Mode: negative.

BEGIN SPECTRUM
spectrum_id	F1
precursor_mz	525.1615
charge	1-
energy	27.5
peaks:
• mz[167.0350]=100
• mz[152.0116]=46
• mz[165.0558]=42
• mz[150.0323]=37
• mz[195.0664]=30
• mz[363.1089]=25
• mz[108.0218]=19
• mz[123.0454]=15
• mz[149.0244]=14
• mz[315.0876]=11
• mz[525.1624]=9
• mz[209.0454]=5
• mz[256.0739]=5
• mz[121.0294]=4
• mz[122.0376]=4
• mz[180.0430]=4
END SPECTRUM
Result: C24H29O13-; most likely C24H30O13 as [M-H]-. No structure assigned.
Fragment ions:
- 525.1624 = C24H29O13- precursor
- 363.1089 = C18H19O8-
- 315.0876 = C17H15O6-
- 209.0454 = C10H9O5-
- 195.0664 = C10H11O4-
- 167.0350 = C8H7O4-
- 165.0558 = C9H9O3-
- 152.0116 = C7H4O4-•
- 150.0323 = C8H6O3-•
- 149.0244 = C8H5O3-
- 123.0454 = C7H7O2-
- 121.0294 = C7H5O2-
- 108.0218 = C6H4O2-•

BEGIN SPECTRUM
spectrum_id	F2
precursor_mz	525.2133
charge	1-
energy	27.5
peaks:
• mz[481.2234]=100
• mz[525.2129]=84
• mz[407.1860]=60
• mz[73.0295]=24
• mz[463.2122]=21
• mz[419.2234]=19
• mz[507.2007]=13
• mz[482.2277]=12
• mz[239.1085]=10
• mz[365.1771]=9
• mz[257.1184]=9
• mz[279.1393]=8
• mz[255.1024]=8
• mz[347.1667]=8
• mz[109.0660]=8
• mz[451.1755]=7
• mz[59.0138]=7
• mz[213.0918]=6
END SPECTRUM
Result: The ion is C29H33O9-.
Fragment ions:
- 525.2129 = C29H33O9- precursor
- 481.2234 = C28H33O7- loss of CO2
- 463.2122 = C28H31O6- loss of CH2O3
- 419.2234 = C27H31O4-
- 407.1860 = C25H27O5-
- 365.1771 = C23H25O4-
- 347.1667 = C23H23O3-
- 279.1393 = C19H19O2-
- 257.1184 = C16H17O3-
- 255.1024 = C16H15O3-
- 239.1085 = C16H15O2-
- 213.0918 = C14H13O2-
- 109.0660 = C7H9O-
- 73.0295 = C3H5O2-
- 59.0138 = C2H3O2-

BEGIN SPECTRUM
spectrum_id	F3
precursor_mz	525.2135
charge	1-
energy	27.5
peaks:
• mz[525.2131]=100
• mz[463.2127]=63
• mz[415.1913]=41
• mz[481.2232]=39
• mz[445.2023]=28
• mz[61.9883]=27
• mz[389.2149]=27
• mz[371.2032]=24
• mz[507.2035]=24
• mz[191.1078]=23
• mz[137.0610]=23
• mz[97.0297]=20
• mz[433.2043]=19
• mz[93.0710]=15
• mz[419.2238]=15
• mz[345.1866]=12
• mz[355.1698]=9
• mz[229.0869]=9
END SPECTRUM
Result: The ion is C29H33O9-.
Fragment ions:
- 525.2131 = C29H33O9- precursor
- 507.2035 = C29H31O8- loss of H2O
- 481.2232 = C28H33O7- loss of CO2
- 463.2127 = C28H31O6- loss of CH2O3
- 445.2023 = C28H29O5- loss of CH4O4
- 419.2238 = C27H31O4-
- 415.1913 = C27H27O4-
- 371.2032 = C26H27O2-
- 355.1698 = C25H23O2-
- 345.1866 = C24H25O2-
- 229.0869 = C14H13O3-
- 191.1078 = C12H15O2-
- 137.0610 = C8H9O2-
- 97.0297 = C5H5O2-
- 93.0710 = C7H9-

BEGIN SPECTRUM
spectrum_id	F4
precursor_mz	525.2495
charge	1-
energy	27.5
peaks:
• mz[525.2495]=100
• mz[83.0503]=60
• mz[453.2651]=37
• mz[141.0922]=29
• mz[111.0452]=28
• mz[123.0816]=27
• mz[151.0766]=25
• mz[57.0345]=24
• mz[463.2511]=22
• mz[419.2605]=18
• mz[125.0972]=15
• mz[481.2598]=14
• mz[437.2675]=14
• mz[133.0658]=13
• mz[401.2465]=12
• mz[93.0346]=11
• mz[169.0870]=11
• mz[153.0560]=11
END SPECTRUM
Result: The ion is C30H37O8-.
Fragment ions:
- 525.2495 = C30H37O8- precursor
- 481.2598 = C29H37O6- loss of CO2
- 463.2511 = C29H35O5- loss of CH2O3
- 453.2651 = C28H37O5- loss of C2O3
- 419.2605 = C28H35O3-
- 169.0870 = C9H13O3-
- 153.0560 = C8H9O3-
- 151.0766 = C9H11O2-
- 141.0922 = C8H13O2-
- 133.0658 = C9H9O-
- 125.0972 = C8H13O-
- 123.0816 = C8H11O-
- 111.0452 = C6H7O2-
- 93.0346 = C6H5O-
- 83.0503 = C5H7O-
- 57.0345 = C3H5O-

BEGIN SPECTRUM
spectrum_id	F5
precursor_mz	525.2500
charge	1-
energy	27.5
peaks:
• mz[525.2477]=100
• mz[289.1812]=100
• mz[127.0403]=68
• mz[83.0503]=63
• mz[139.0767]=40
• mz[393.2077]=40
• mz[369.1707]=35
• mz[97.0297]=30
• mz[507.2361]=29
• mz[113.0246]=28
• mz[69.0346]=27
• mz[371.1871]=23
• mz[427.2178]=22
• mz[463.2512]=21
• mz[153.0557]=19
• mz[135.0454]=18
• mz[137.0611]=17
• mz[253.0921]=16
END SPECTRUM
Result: The ion is C30H37O8-.
Fragment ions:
- 525.2477 = C30H37O8- precursor
- 463.2512 = C29H35O5- loss of CH2O3
- 393.2077 = C25H29O4-
- 371.1871 = C22H27O5-
- 369.1707 = C22H25O5-
- 289.1812 = C18H25O3-
- 153.0557 = C8H9O3-
- 139.0767 = C8H11O2-
- 137.0611 = C8H9O2-
- 135.0454 = C8H7O2-
- 127.0403 = C6H7O3-
- 113.0246 = C5H5O3-
- 97.0297 = C5H5O2-
- 83.0503 = C5H7O-
- 69.0346 = C4H5O-

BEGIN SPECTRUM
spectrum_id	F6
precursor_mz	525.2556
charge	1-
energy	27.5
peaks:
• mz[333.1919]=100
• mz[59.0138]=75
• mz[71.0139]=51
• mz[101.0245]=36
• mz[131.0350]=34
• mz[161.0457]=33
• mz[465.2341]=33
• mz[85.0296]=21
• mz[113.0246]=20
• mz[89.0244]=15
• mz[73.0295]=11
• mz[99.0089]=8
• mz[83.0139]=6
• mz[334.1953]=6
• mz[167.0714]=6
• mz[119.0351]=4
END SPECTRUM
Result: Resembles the [M+HCOO]- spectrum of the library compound (CC1OC(OCC2OC(OCC3CCC4CC3C4(C)C)C(O)C(O)C2O)C(O)C(O)C1O, m/z 507.2447); the precursor differs by +H2O. 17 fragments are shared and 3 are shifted. Ion formula C23H41O13-. The formula is firmer than the structure.
Fragment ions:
- 333.1919 = C16H29O7-
- 161.0457 = C6H9O5-
- 131.0350 = C5H7O4-
- 119.0351 = C4H7O4-
- 113.0246 = C5H5O3-
- 101.0245 = C4H5O3-
- 99.0089 = C4H3O3-
- 89.0244 = C3H5O3-
- 85.0296 = C4H5O2-
- 83.0139 = C4H3O2-
- 73.0295 = C3H5O2-
- 71.0139 = C3H3O2-
- 59.0138 = C2H3O2-

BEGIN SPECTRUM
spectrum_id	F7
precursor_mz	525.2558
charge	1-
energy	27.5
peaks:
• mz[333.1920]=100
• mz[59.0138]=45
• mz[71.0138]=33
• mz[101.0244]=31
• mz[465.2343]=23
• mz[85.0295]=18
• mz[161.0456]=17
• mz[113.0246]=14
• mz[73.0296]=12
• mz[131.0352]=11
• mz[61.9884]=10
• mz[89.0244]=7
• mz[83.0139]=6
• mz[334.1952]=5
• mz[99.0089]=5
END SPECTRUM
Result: The ion is C23H41O13-.
Fragment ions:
- 465.2343 = C21H37O11- loss of C2H4O2
- 333.1920 = C16H29O7-
- 161.0456 = C6H9O5-
- 131.0352 = C5H7O4-
- 113.0246 = C5H5O3-
- 101.0244 = C4H5O3-
- 99.0089 = C4H3O3-
- 89.0244 = C3H5O3-
- 85.0295 = C4H5O2-
- 83.0139 = C4H3O2-
- 73.0296 = C3H5O2-
- 71.0138 = C3H3O2-
- 59.0138 = C2H3O2-

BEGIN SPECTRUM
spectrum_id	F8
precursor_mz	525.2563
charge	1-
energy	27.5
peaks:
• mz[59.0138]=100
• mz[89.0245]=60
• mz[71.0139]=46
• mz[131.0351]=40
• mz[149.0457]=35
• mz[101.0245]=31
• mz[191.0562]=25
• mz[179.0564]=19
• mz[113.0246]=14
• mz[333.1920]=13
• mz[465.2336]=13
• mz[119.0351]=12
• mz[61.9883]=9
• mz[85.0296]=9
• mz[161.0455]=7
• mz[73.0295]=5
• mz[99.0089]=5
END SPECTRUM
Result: The ion is C23H41O13-. Likely class: Fatty Acyls.
Fragment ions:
- 465.2336 = C21H37O11- loss of C2H4O2
- 333.1920 = C16H29O7-
- 191.0562 = C7H11O6-
- 179.0564 = C6H11O6-
- 161.0455 = C6H9O5-
- 149.0457 = C5H9O5-
- 131.0351 = C5H7O4-
- 119.0351 = C4H7O4-
- 113.0246 = C5H5O3-
- 101.0245 = C4H5O3-
- 99.0089 = C4H3O3-
- 89.0245 = C3H5O3-
- 85.0296 = C4H5O2-
- 73.0295 = C3H5O2-
- 71.0139 = C3H3O2-
- 59.0138 = C2H3O2-

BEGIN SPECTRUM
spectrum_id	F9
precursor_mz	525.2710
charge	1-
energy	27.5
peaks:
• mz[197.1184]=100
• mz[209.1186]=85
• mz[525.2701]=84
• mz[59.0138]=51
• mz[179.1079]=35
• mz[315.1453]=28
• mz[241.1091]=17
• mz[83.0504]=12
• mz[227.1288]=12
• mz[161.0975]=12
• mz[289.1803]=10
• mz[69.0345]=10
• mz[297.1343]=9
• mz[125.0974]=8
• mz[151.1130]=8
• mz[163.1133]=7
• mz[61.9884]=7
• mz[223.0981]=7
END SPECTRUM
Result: The ion is C27H41O10-.
Fragment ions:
- 525.2701 = C27H41O10- precursor
- 315.1453 = C15H23O7-
- 297.1343 = C15H21O6-
- 241.1091 = C12H17O5-
- 227.1288 = C12H19O4-
- 223.0981 = C12H15O4-
- 209.1186 = C12H17O3-
- 197.1184 = C11H17O3-
- 179.1079 = C11H15O2-
- 163.1133 = C11H15O-
- 161.0975 = C11H13O-
- 151.1130 = C10H15O-
- 125.0974 = C8H13O-
- 83.0504 = C5H7O-
- 69.0345 = C4H5O-
- 59.0138 = C2H3O2-

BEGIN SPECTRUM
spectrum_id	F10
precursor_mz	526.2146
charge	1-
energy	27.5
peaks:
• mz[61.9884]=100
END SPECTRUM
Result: Precursor ion composition C21H36NO14-; no structure assigned.

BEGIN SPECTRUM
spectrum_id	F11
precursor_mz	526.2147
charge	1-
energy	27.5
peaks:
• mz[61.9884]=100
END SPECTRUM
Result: The ion is best explained as C21H36NO14-.

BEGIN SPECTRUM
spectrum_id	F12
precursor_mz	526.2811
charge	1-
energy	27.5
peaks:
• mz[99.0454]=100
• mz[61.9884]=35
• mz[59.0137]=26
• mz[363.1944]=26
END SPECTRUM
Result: The ion is C30H40NO7-.
Fragment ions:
- 99.0454 = C5H7O2-
- 59.0137 = C2H3O2-

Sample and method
Study organism: Schisandra chinensis
Acquired on: Q Exactive
Project: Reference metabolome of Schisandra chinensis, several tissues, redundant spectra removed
